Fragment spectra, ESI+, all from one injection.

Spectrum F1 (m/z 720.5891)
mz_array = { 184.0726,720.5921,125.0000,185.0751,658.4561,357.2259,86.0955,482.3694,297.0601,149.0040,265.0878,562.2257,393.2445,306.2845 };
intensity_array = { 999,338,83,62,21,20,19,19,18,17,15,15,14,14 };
Lipid: PC O-32:0 (C40H82NO7P, [M+H]+). Retention time: 382 s.
Assigned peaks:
  125.0000 C2H6O4P+
  184.0726 C5H15NO4P+
  720.5921 precursor

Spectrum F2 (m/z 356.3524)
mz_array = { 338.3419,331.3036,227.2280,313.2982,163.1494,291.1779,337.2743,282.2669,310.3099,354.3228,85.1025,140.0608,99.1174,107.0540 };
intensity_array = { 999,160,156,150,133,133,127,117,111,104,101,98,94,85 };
Ion formula C22H46NO2+; adduct and structure open. (p = 0.98). Retention time: 419 s.
Assigned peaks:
  99.1174 C7H15+
  310.3099 C20H40NO+ (C2H6O lost)
  338.3419 C22H44NO+ (H2O lost)

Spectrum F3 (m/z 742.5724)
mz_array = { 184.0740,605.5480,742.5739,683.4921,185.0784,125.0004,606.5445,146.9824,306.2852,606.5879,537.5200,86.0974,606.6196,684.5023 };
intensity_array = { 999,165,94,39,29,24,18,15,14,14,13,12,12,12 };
[M+H]+ of PC O-34:3, C42H80NO7P (rule-based lipid annotation). Retention time: 418 s.
Assigned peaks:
  184.0740 C5H15NO4P+
  605.5480 C39H73O4+
  742.5739 precursor

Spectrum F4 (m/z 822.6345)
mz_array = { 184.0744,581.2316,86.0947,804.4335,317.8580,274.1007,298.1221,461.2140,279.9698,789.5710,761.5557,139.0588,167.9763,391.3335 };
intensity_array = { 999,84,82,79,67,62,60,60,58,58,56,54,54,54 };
ether phosphatidylcholine; PC O-40:5; C48H88NO7P; [M+H]+. Retention time: 413 s.
Assigned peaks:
  184.0744 C5H15NO4P+
  391.3335 C22H48O3P+

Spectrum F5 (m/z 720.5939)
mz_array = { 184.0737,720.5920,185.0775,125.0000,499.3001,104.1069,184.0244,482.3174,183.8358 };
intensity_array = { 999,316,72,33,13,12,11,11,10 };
ether phosphatidylcholine; PC O-32:0; C40H82NO7P; [M+H]+. Sum composition; the individual chains are not resolved. Retention time: 403 s.
Assigned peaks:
  184.0737 C5H15NO4P+
  720.5920 precursor

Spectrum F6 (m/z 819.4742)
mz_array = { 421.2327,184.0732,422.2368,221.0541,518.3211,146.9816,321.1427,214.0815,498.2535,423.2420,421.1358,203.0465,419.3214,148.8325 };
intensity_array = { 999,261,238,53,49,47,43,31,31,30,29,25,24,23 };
Ion formula C36H78NaO14P2+; adduct and structure open. Likely class: Organic phosphoric acids and derivatives. (p = 0.97). Retention time: 356 s.
Assigned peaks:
  184.0732 C9H12O4+•
  221.0541 C6H15NaO5P+
  421.2327 C18H39NaO7P+

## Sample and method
Organism: Homo sapiens
Mass spectrometer: impact
Clinical group: healthy
Method: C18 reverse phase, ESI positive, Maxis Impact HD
Material: feces
Time: day 2
Extract: ethanol-water (9:1)
Title: Malawi Legume Study
